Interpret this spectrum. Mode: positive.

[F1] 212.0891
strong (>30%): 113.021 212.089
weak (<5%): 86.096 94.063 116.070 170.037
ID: Composition C8H15NNaO4+; not identified further. Retention 536 s.
Ranked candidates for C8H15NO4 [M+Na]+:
  2-(ethoxycarbonylamino)-3-methylbutanoic acid, CCOC(=O)NC(C(=O)O)C(C)C: 0.09
  2-(carboxymethylamino)-4-methylpentanoic acid, CC(C)CC(NCC(=O)O)C(=O)O: 0.04
  not listed: 0.87
Assigned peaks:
  86.096 C5H12N+
  94.063 C4H9NNa+
  113.021 C3H6NaO3+ loss of C5H9NO
  116.070 C5H10NO2+ loss of C3H5NaO2
  212.089 C8H15NNaO4+ (precursor)

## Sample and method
Sample origin: Homo sapiens
Method: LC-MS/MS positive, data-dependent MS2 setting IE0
Material: vaginal fluid
Title: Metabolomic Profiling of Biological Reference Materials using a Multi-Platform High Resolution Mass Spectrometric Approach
